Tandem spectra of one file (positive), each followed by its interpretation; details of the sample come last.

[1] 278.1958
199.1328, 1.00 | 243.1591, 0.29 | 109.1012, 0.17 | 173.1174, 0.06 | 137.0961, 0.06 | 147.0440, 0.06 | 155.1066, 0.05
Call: The ion is C13H28NO5+. Likely class: Fatty Acyls. Estimated probability 1.00. RT 180 s.
Peak formulas, by exact mass: 109.1012 C8H13+ loss of C5H15NO5; 137.0961 C9H13O+ loss of C4H15NO4; 173.1174 C9H17O3+ loss of C4H11NO2; 199.1328 C11H19O3+ loss of C2H9NO2; 243.1591 C13H23O4+ loss of H2O + NH3

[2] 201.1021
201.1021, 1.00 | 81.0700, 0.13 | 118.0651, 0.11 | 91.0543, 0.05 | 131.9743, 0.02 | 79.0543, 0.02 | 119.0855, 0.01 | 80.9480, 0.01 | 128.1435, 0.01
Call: The ion is C12H13N2O+. Estimated probability 0.98. RT 195 s.
Peak formulas, by exact mass: 79.0543 C6H7+ loss of C6H6N2O; 81.0700 C6H9+ loss of C6H4N2O; 91.0543 C7H7+ loss of C5H6N2O; 118.0651 C8H8N+ loss of C4H5NO; 119.0855 C9H11+ loss of C3H2N2O; 201.1021 precursor

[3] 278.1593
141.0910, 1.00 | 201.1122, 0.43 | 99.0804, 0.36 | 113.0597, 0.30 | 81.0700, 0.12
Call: The ion is C12H24NO6+. Estimated probability 1.00. RT 202 s.
Peak formulas, by exact mass: 81.0700 C6H9+ loss of C6H15NO6; 99.0804 C6H11O+ loss of C6H13NO5; 113.0597 C6H9O2+ loss of C6H15NO4; 141.0910 C8H13O2+ loss of C4H11NO4; 201.1122 C10H17O4+ loss of C2H7NO2

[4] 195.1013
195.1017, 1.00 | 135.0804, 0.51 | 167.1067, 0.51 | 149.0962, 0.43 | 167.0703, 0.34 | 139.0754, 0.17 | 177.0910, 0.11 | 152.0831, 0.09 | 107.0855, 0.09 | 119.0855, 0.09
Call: Likely formula C11H14O3 ([M+H]+, ion C11H15O3+). Estimated probability 0.85. RT 208 s.
Peak formulas, by exact mass: 107.0855 C8H11+ loss of C3H4O3; 119.0855 C9H11+ loss of C2H4O3; 135.0804 C9H11O+ loss of C2H4O2; 139.0754 C8H11O2+ loss of C3H4O; 149.0962 C10H13O+ loss of CH2O2; 152.0831 C9H12O2+•; 167.0703 C9H11O3+ loss of C2H4; 167.1067 C10H15O2+ loss of CO; 177.0910 C11H13O2+ loss of H2O; 195.1017 precursor

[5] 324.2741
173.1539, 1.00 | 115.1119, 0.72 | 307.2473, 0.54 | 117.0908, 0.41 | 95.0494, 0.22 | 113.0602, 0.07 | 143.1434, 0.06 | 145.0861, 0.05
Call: Likely formula C16H34O5 ([M+NH4]+, ion C16H38NO5+). Estimated probability 0.97. RT 252 s.
Structure candidates for C16H34O5 [M+NH4]+, most likely first: 45% CCCCOCC(C)OCC(C)OCC(C)OCC(C)O; 16% 3-[3-[3-(3-butoxypropoxy)propoxy]propoxy]propan-1-ol, CCCCOCCCOCCCOCCCOCCCO; 4% 2-[2-[2-(2-butoxypropoxy)propoxy]propoxy]propan-1-ol, CCCCOC(C)COC(C)COC(C)COC(C)CO; 35% not listed
Peak formulas, by exact mass: 95.0494 C6H7O+; 113.0602 C6H9O2+; 115.1119 C7H15O+; 117.0908 C6H13O2+; 143.1434 C9H19O+ loss of C7H19NO4; 145.0861 C7H13O3+ loss of C9H25NO2; 173.1539 C10H21O2+ loss of C6H17NO3; 307.2473 C16H35O5+ loss of NH3

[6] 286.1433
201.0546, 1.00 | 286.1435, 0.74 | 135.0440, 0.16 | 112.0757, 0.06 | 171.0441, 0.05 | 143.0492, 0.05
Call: Putatively Piperine (C17H19NO3, [M+H]+): O=C(C=CC=Cc1ccc2c(c1)OCO2)N1CCCCC1 Regioisomers cannot be ruled out by MS2. RT 256 s.
Peak formulas, by exact mass: 112.0757 C6H10NO+ loss of C11H10O2; 135.0440 C8H7O2+ loss of C9H13NO; 143.0492 C10H7O+ loss of C7H13NO2; 171.0441 C11H7O2+ loss of C6H13NO; 201.0546 C12H9O3+ loss of C5H11N; 286.1435 precursor

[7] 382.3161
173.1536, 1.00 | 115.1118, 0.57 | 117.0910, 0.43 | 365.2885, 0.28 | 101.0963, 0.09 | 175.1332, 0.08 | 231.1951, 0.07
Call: Likely formula C19H40O6 ([M+NH4]+, ion C19H44NO6+). Estimated probability 0.99. RT 274 s.
Structure candidates for C19H40O6 [M+NH4]+, most likely first: 47% 5,8,11,14-tetramethyl-4,7,10,13,16-pentaoxaicosan-2-ol, CCCCOCC(C)OCC(C)OCC(C)OCC(C)OCC(C)O; 11% CCCCOC(C)COC(C)COC(C)COC(C)COC(C)CO; 9% CC(C)COC(C)COC(C)COC(C)COC(C)COC(C)CO; 33% not listed
Peak formulas, by exact mass: 101.0963 C6H13O+; 115.1118 C7H15O+; 117.0910 C6H13O2+; 173.1536 C10H21O2+; 175.1332 C9H19O3+; 365.2885 C19H41O6+ loss of NH3

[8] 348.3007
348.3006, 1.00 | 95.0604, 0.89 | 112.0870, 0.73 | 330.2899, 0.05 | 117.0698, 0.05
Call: Likely formula C21H37N3O ([M+H]+, ion C21H38N3O+). Estimated probability 0.98. RT 281 s.
Peak formulas, by exact mass: 95.0604 C5H7N2+; 112.0870 C5H10N3+; 117.0698 C9H9+; 330.2899 C21H36N3+ loss of H2O; 348.3006 precursor

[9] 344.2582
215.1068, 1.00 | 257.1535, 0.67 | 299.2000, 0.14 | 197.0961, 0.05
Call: Best ion formula, uncertain: C22H34NO2+. Estimated probability 0.81. RT 292 s.
Peak formulas, by exact mass: 215.1068 C14H15O2+ loss of C8H19N; 257.1535 C17H21O2+ loss of C5H13N; 299.2000 C20H27O2+ loss of C2H7N

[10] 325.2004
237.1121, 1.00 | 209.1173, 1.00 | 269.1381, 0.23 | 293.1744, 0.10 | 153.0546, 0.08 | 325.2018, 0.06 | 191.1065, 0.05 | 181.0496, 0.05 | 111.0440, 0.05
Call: Best ion formula, uncertain: C18H29O5+. Estimated probability 0.84. RT 294 s.
Peak formulas, by exact mass: 111.0440 C6H7O2+; 153.0546 C8H9O3+ loss of C10H20O2; 181.0496 C9H9O4+ loss of C9H20O; 191.1065 C12H15O2+ loss of C6H14O3; 209.1173 C12H17O3+ loss of C6H12O2; 237.1121 C13H17O4+ loss of C5H12O; 269.1381 C14H21O5+ loss of C4H8; 293.1744 C17H25O4+ loss of CH4O; 325.2018 precursor

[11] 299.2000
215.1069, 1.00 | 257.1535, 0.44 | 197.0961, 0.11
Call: Best ion formula, uncertain: C20H27O2+. Estimated probability 0.81. RT 294 s.
Peak formulas, by exact mass: 197.0961 C14H13O+ loss of C6H14O; 215.1069 C14H15O2+ loss of C6H12; 257.1535 C17H21O2+ loss of C3H6

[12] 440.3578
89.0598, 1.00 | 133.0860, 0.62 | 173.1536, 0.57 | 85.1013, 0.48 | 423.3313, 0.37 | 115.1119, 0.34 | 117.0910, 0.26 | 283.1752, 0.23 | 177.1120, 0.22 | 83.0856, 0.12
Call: Likely formula C22H46O7 ([M+NH4]+, ion C22H50NO7+). Likely class: Organooxygen compounds. Estimated probability 0.95. RT 294 s.
Structure candidates for C22H46O7 [M+NH4]+, most likely first: 44% CCCCCCCCCCOCCOCCOCCOCCOCCOCCO; 5% CC(C)CCCCCCCOCCOCCOCCOCCOCCOCCO; 51% not listed
Peak formulas, by exact mass: 83.0856 C6H11+; 85.1013 C6H13+; 89.0598 C4H9O2+; 115.1119 C7H15O+; 117.0910 C6H13O2+; 133.0860 C6H13O3+; 173.1536 C10H21O2+; 177.1120 C8H17O4+; 283.1752 C12H27O7+ loss of C10H23N; 423.3313 C22H47O7+ loss of NH3

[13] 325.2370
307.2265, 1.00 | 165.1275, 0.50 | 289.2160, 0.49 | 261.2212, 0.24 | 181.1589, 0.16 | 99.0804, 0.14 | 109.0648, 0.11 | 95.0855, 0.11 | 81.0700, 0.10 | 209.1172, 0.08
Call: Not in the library, but it fragments like FA 18:2;O offset by +27.9949 = +CO. So [M+H]+ of C19H32O4. The scaffold is a hypothesis. RT 298 s.
Peak formulas, by exact mass: 81.0700 C6H9+; 95.0855 C7H11+; 99.0804 C6H11O+; 109.0648 C7H9O+; 165.1275 C11H17O+ loss of C8H16O3; 181.1589 C12H21O+ loss of C7H12O3; 261.2212 C18H29O+ loss of CH2O2 + H2O; 289.2160 C19H29O2+ loss of 2 H2O; 307.2265 C19H31O3+ loss of H2O

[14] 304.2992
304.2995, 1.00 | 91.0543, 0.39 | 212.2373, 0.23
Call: Benzododecinium, CCCCCCCCCCCC[N+](C)(C)Cc1ccccc1 or a close isomer (C21H38N, [M]+). Likely class: Benzene and substituted derivatives. Estimated probability 0.97. RT 301 s.
Structure candidates for C21H38N [M]+, most likely first: 97% Benzododecinium, CCCCCCCCCCCC[N+](C)(C)Cc1ccccc1; 3% not listed
Peak formulas, by exact mass: 91.0543 C7H7+; 212.2373 C14H30N+ loss of C7H8; 304.2995 precursor

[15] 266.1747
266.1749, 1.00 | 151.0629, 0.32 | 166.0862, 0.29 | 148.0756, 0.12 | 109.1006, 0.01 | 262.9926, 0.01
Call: Likely formula C15H23NO3 ([M+H]+, ion C15H24NO3+). Estimated probability 1.00. RT 301 s.
Structure candidates for C15H23NO3 [M+H]+, most likely first: 46% 2-butoxyethyl 4-(dimethylamino)benzoate, CCCCOCCOC(=O)c1ccc(N(C)C)cc1; 23% 6-hydroxyhexyl 4-(dimethylamino)benzoate, CN(C)c1ccc(C(=O)OCCCCCCO)cc1; 31% not listed
Peak formulas, by exact mass: 109.1006 C8H13+ loss of C7H11NO3; 148.0756 C9H10NO+ loss of C6H14O2; 151.0629 C8H9NO2+•; 166.0862 C9H12NO2+ loss of C6H12O; 266.1749 precursor

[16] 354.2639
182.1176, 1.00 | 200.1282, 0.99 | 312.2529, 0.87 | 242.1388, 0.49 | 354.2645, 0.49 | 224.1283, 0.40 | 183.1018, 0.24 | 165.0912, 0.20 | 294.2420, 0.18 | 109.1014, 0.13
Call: The ion is C20H36NO4+. Estimated probability 1.00. RT 310 s.
Peak formulas, by exact mass: 109.1014 C8H13+; 165.0912 C10H13O2+ loss of C10H23NO2; 182.1176 C10H16NO2+ loss of C10H20O2; 183.1018 C10H15O3+ loss of C10H21NO; 200.1282 C10H18NO3+ loss of C10H18O; 224.1283 C12H18NO3+ loss of C8H18O; 242.1388 C12H20NO4+ loss of C8H16; 294.2420 C18H32NO2+ loss of C2H4O2; 312.2529 C18H34NO3+ loss of C2H2O; 354.2645 precursor

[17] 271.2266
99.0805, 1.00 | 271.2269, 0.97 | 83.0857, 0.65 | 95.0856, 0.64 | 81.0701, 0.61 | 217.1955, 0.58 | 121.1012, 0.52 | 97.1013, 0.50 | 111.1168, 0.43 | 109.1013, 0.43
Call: Level 3: related to FA 18:2;O, with -C2H2 (-26.0157 Da). So [M+H]+ of C16H30O3. Treat the relationship as a lead only. RT 310 s.
Peak formulas, by exact mass: 81.0701 C6H9+ loss of C10H22O3; 83.0857 C6H11+ loss of C10H20O3; 95.0856 C7H11+ loss of C9H20O3; 97.1013 C7H13+ loss of C9H18O3; 99.0805 C6H11O+ loss of C10H20O2; 109.1013 C8H13+ loss of C8H18O3; 111.1168 C8H15+ loss of C8H16O3; 121.1012 C9H13+ loss of C7H18O3; 217.1955 C16H25+ loss of 3 H2O; 271.2269 precursor

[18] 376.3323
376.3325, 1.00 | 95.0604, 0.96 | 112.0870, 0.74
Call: Likely formula C23H41N3O ([M+H]+, ion C23H42N3O+). Estimated probability 0.98. RT 312 s.
Peak formulas, by exact mass: 95.0604 C5H7N2+; 112.0870 C5H10N3+; 376.3325 precursor

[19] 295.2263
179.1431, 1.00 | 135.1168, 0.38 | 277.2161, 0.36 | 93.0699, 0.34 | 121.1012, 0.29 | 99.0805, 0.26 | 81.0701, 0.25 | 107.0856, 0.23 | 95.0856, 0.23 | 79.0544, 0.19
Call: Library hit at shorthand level: FA 18:3;O | C18H30O3 | [M+H]+. RT 315 s.
Peak formulas, by exact mass: 79.0544 C6H7+; 81.0701 C6H9+; 93.0699 C7H9+; 95.0856 C7H11+; 99.0805 C6H11O+ loss of C12H20O2; 107.0856 C8H11+ loss of C10H20O3; 121.1012 C9H13+ loss of C9H18O3; 135.1168 C10H15+ loss of C8H16O3; 179.1431 C12H19O+ loss of C6H12O2; 277.2161 C18H29O2+ loss of H2O

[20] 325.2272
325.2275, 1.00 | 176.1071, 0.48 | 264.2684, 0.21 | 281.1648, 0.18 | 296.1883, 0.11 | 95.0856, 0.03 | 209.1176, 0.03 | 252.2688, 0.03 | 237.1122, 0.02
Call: The ion is C21H29N2O+. Likely class: Benzene and substituted derivatives. Estimated probability 0.98. RT 315 s.
Peak formulas, by exact mass: 95.0856 C7H11+; 176.1071 C11H14NO+ loss of C10H15N; 281.1648 C18H21N2O+ loss of C3H8; 296.1883 C19H24N2O+•; 325.2275 precursor

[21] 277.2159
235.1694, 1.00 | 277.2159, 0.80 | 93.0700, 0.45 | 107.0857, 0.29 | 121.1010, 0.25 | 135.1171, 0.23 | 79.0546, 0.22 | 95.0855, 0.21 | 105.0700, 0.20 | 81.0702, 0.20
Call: The ion is C18H29O2+. Estimated probability 1.00. RT 317 s.
Peak formulas, by exact mass: 79.0546 C6H7+ loss of C12H22O2; 81.0702 C6H9+ loss of C12H20O2; 93.0700 C7H9+ loss of C11H20O2; 95.0855 C7H11+ loss of C11H18O2; 105.0700 C8H9+ loss of C10H20O2; 107.0857 C8H11+ loss of C10H18O2; 121.1010 C9H13+ loss of C9H16O2; 135.1171 C10H15+ loss of C8H14O2; 235.1694 C15H23O2+ loss of C3H6; 277.2159 precursor

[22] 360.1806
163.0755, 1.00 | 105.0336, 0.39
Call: The ion is C20H26NO5+. Estimated probability 0.92. RT 318 s.
Peak formulas, by exact mass: 105.0336 C7H5O+; 163.0755 C10H11O2+ loss of C10H15NO3

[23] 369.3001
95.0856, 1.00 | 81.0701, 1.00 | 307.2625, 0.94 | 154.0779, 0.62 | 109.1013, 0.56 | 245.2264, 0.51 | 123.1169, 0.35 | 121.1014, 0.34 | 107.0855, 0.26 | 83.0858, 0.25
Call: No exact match. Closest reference: MG 18:2 ([M+H]+ 355.2843), shifted by +14.0157 (+CH2). So [M+H]+ of C22H40O4. The link is tentative. RT 325 s.
Peak formulas, by exact mass: 81.0701 C6H9+; 83.0858 C6H11+; 95.0856 C7H11+; 107.0855 C8H11+; 109.1013 C8H13+; 121.1014 C9H13+; 123.1169 C9H15+

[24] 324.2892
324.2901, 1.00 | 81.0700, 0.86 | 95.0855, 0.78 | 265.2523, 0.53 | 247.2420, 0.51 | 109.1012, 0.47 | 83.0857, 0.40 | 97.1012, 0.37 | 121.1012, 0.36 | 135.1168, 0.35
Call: The ion is C20H38NO2+. Estimated probability 0.98. RT 339 s.
Peak formulas, by exact mass: 81.0700 C6H9+; 83.0857 C6H11+; 95.0855 C7H11+; 97.1012 C7H13+; 109.1012 C8H13+; 121.1012 C9H13+; 135.1168 C10H15+ loss of C10H23NO2; 247.2420 C18H31+ loss of C2H7NO2; 265.2523 C18H33O+ loss of C2H5NO; 324.2901 precursor

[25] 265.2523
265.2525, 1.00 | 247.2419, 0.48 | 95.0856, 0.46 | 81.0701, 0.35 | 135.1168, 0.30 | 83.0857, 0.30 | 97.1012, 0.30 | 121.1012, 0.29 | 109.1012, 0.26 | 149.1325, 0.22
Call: The ion is C18H33O+. Estimated probability 1.00. RT 339 s.
Peak formulas, by exact mass: 81.0701 C6H9+ loss of C12H24O; 83.0857 C6H11+ loss of C12H22O; 95.0856 C7H11+ loss of C11H22O; 97.1012 C7H13+ loss of C11H20O; 109.1012 C8H13+ loss of C10H20O; 121.1012 C9H13+ loss of C9H20O; 135.1168 C10H15+ loss of C8H18O; 149.1325 C11H17+ loss of C7H16O; 247.2419 C18H31+ loss of H2O; 265.2525 precursor

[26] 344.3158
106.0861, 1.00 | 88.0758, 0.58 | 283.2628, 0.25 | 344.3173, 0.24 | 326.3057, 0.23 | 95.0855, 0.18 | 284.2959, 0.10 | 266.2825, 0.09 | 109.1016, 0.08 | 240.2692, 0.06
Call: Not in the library, but it fragments like Lauryl diethanolamide (CCCCCCCCCCCC(=O)N(CCO)CCO) offset by +56.0626 = +C4H8. Likely C20H41NO3, observed as [M+H]+. Most simply C4H8 more (longer chain), position undetermined. The formula is firmer than the structure. RT 344 s.
Peak formulas, by exact mass: 88.0758 C4H10NO+; 95.0855 C7H11+; 106.0861 C4H12NO2+; 109.1016 C8H13+; 283.2628 C18H35O2+ loss of C2H7NO; 326.3057 C20H40NO2+ loss of H2O; 344.3173 precursor

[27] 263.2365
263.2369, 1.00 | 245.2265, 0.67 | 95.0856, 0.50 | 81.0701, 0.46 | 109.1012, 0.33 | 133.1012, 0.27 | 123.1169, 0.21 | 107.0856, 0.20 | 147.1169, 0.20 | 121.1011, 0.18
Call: The ion is C18H31O+. Likely class: Fatty Acyls. Estimated probability 1.00. RT 348 s.
Peak formulas, by exact mass: 81.0701 C6H9+ loss of C12H22O; 95.0856 C7H11+ loss of C11H20O; 107.0856 C8H11+ loss of C10H20O; 109.1012 C8H13+ loss of C10H18O; 121.1011 C9H13+ loss of C9H18O; 123.1169 C9H15+ loss of C9H16O; 133.1012 C10H13+ loss of C8H18O; 147.1169 C11H15+ loss of C7H16O; 245.2265 C18H29+ loss of H2O; 263.2369 precursor

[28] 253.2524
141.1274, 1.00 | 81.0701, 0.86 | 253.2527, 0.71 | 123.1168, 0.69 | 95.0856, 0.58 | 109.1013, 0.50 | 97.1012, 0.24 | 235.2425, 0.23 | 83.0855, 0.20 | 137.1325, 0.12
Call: The ion is C17H33O+. Estimated probability 1.00. RT 349 s.
Peak formulas, by exact mass: 81.0701 C6H9+ loss of C11H24O; 83.0855 C6H11+ loss of C11H22O; 95.0856 C7H11+ loss of C10H22O; 97.1012 C7H13+ loss of C10H20O; 109.1013 C8H13+ loss of C9H20O; 123.1168 C9H15+ loss of C8H18O; 137.1325 C10H17+ loss of C7H16O; 141.1274 C9H17O+ loss of C8H16; 235.2425 C17H31+ loss of H2O; 253.2527 precursor

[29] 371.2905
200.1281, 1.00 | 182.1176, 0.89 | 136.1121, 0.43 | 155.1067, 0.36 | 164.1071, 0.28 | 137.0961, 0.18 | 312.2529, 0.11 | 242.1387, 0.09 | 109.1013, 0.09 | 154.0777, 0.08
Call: The ion is C20H39N2O4+. Estimated probability 1.00. RT 354 s.
Peak formulas, by exact mass: 109.1013 C8H13+; 136.1121 C9H14N+; 137.0961 C9H13O+; 155.1067 C9H15O2+; 164.1071 C10H14NO+; 182.1176 C10H16NO2+ loss of C10H23NO2; 200.1281 C10H18NO3+ loss of C10H21NO; 242.1387 C12H20NO4+ loss of C8H19N; 312.2529 C18H34NO3+ loss of C2H5NO

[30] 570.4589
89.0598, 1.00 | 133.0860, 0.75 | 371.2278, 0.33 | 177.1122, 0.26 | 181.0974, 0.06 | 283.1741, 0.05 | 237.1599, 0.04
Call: Likely formula C29H60O9 ([M+NH4]+, ion C29H64NO9+). Likely class: Organooxygen compounds. Estimated probability 0.95. RT 359 s.
Structure candidates for C29H60O9 [M+NH4]+, most likely first: 26% CCCCCCCCCCCC(C)OCCOCCOCCOCCOCCOCCOCCOCCO; 14% CCCCCCCCCCCCCOCCOCCOCCOCCOCCOCCOCCOCCO; 4% CCCCCCCCCCC(CC)OCCOCCOCCOCCOCCOCCOCCOCCO (in silico); 3% CCCCCCC(CCCCCC)OCCOCCOCCOCCOCCOCCOCCOCCO (in silico); 53% not listed
Peak formulas, by exact mass: 89.0598 C4H9O2+; 133.0860 C6H13O3+; 177.1122 C8H17O4+; 283.1741 C12H27O7+; 371.2278 C16H35O9+ loss of C13H29N

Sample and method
Organism or sample type: Homo sapiens
Mass spectrometer: Q Exactive
Preparation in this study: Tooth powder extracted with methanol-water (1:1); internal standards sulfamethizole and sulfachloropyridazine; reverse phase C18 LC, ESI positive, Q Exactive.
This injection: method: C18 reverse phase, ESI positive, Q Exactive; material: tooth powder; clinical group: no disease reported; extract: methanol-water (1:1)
Study: phase2 1000 teeth
